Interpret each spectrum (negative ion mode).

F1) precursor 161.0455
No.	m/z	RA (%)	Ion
1	57.0347	63	C3H5O-
2	59.0139	16	C2H3O2-
3	99.0452	79	C5H7O2-
4	101.0245	30	C4H5O3-
5	161.0457	100	C6H9O5- precursor
Call: Ion formula C6H9O5-; adduct and structure open.

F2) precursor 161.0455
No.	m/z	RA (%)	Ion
1	57.0346	55	C3H5O-
2	59.0139	16	C2H3O2-
3	99.0452	70	C5H7O2-
4	101.0244	25	C4H5O3-
5	161.0456	100	C6H9O5- precursor
Call: Ion formula C6H9O5-; adduct and structure open. Likely class: Fatty Acyls.

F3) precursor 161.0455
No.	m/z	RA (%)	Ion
1	57.0346	60	C3H5O-
2	59.0139	15	C2H3O2-
3	99.0452	74	C5H7O2-
4	101.0244	26	C4H5O3-
5	161.0456	100	C6H9O5- precursor
Call: Ion formula C6H9O5-; adduct and structure open.

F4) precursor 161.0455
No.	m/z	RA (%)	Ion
1	57.0346	55	C3H5O-
2	59.0139	16	C2H3O2-
3	99.0452	68	C5H7O2-
4	101.0244	26	C4H5O3-
5	161.0455	100	C6H9O5- precursor
Call: Ion formula C6H9O5-; adduct and structure open.

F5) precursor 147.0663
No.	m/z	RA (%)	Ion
1	61.9884	12
2	66.0098	5
3	72.9932	23	C2HO3-
4	75.0088	11	C2H3O3-
5	92.0128	4
6	119.0238	8
7	147.0665	100	C6H11O4- precursor
Call: Ion formula C6H11O4-; adduct and structure open.

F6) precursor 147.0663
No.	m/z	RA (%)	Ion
1	61.9884	7
2	66.0098	3
3	72.9931	9	C2HO3-
4	75.0088	4	C2H3O3-
5	85.0295	9	C4H5O2-
6	92.0129	3
7	101.0245	8	C4H5O3-
8	103.0401	4	C4H7O3-
9	119.0238	5
10	147.0664	100	C6H11O4- precursor
Call: Ion formula C6H11O4-; adduct and structure open.

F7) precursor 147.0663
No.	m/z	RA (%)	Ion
1	61.9885	11
2	66.0099	4
3	72.9932	19	C2HO3-
4	75.0089	8	C2H3O3-
5	85.0296	4	C4H5O2-
6	119.0239	5
7	147.0665	100	C6H11O4- precursor
Call: Ion formula C6H11O4-; adduct and structure open.

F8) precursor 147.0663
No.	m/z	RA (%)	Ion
1	61.9884	8
2	66.0098	6
3	71.0503	7	C4H7O-
4	85.0295	11	C4H5O2-
5	101.0244	10	C4H5O3-
6	103.0401	5	C4H7O3-
7	119.0239	8
8	147.0664	100	C6H11O4- precursor
Call: Ion formula C6H11O4-; adduct and structure open.

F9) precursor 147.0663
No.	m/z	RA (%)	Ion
1	61.9884	9
2	66.0098	5
3	71.0503	10	C4H7O-
4	85.0295	11	C4H5O2-
5	101.0244	10	C4H5O3-
6	103.0401	4	C4H7O3-
7	119.0238	7
8	147.0664	100	C6H11O4- precursor
Call: Ion formula C6H11O4-; adduct and structure open.

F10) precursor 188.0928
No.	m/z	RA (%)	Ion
1	100.0769	3	C5H10NO-
2	114.0925	8	C6H12NO-
3	142.0874	24	C7H12NO2-
4	188.0929	100	C8H14NO4- precursor
Call: Ion formula C8H14NO4-; adduct and structure open.

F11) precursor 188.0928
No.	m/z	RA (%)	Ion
1	114.0925	9	C6H12NO-
2	142.0874	26	C7H12NO2-
3	188.0929	100	C8H14NO4- precursor
Call: Ion formula C8H14NO4-; adduct and structure open.

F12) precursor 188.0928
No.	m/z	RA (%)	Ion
1	114.0925	9	C6H12NO-
2	142.0874	24	C7H12NO2-
3	188.0929	100	C8H14NO4- precursor
Call: Ion formula C8H14NO4-; adduct and structure open.

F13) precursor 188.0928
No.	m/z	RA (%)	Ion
1	114.0925	9	C6H12NO-
2	142.0875	24	C7H12NO2-
3	188.0930	100	C8H14NO4- precursor
Call: Ion formula C8H14NO4-; adduct and structure open.

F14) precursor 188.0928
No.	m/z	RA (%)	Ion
1	114.0925	9	C6H12NO-
2	142.0874	26	C7H12NO2-
3	188.0929	100	C8H14NO4- precursor
Call: Ion formula C8H14NO4-; adduct and structure open.

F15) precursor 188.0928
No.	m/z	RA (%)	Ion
1	114.0924	8	C6H12NO-
2	142.0873	24	C7H12NO2-
3	188.0928	100	C8H14NO4- precursor
Call: Ion formula C8H14NO4-; adduct and structure open.

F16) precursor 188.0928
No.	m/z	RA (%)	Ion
1	114.0924	10	C6H12NO-
2	142.0873	24	C7H12NO2-
3	188.0927	100	C8H14NO4- precursor
Call: Ion formula C8H14NO4-; adduct and structure open.

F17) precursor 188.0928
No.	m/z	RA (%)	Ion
1	128.0353	12	C5H6NO3-
2	142.0874	24	C7H12NO2-
3	188.0927	100	C8H14NO4- precursor
Call: Ion formula C8H14NO4-; adduct and structure open.

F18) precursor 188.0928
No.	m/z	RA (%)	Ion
1	128.0353	15	C5H6NO3-
2	142.0873	24	C7H12NO2-
3	188.0927	100	C8H14NO4- precursor
Call: Ion formula C8H14NO4-; adduct and structure open.

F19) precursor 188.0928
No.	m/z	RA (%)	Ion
1	114.0924	9	C6H12NO-
2	142.0873	26	C7H12NO2-
3	188.0928	100	C8H14NO4- precursor
Call: Ion formula C8H14NO4-; adduct and structure open.

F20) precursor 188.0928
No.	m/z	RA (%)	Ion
1	114.0925	9	C6H12NO-
2	142.0874	26	C7H12NO2-
3	188.0928	100	C8H14NO4- precursor
Call: Ion formula C8H14NO4-; adduct and structure open.

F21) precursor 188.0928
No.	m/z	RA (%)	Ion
1	114.0924	10	C6H12NO-
2	142.0874	25	C7H12NO2-
3	188.0929	100	C8H14NO4- precursor
Call: Ion formula C8H14NO4-; adduct and structure open.

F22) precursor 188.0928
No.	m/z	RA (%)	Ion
1	114.0924	10	C6H12NO-
2	142.0874	25	C7H12NO2-
3	188.0928	100	C8H14NO4- precursor
Call: Ion formula C8H14NO4-; adduct and structure open.

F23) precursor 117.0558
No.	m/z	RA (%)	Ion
1	71.0503	68	C4H7O-
2	73.0295	41	C3H5O2-
3	117.0558	100	C5H9O3- precursor
Call: Ion formula C5H9O3-; adduct and structure open.

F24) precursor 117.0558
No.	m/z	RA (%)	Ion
1	71.0503	72	C4H7O-
2	73.0295	44	C3H5O2-
3	117.0558	100	C5H9O3- precursor
Call: Ion formula C5H9O3-; adduct and structure open.

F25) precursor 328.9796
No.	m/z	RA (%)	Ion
1	79.9574	7
2	108.0217	14	C6H4O2-•
3	171.9835	25	C6H4O4S-•
4	202.0788	8
5	249.0227	82	C12H9O4S-
6	328.9796	100	C12H9O7S2- precursor
Call: Ion C12H9O7S2-, likely [M-H]- of C12H10O7S2; structure open.
Chance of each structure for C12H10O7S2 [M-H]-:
4-(4-sulfophenoxy)benzenesulfonic acid, O=S(=O)(O)c1ccc(Oc2ccc(S(=O)(=O)O)cc2)cc1: 0.46
none of these: 0.54
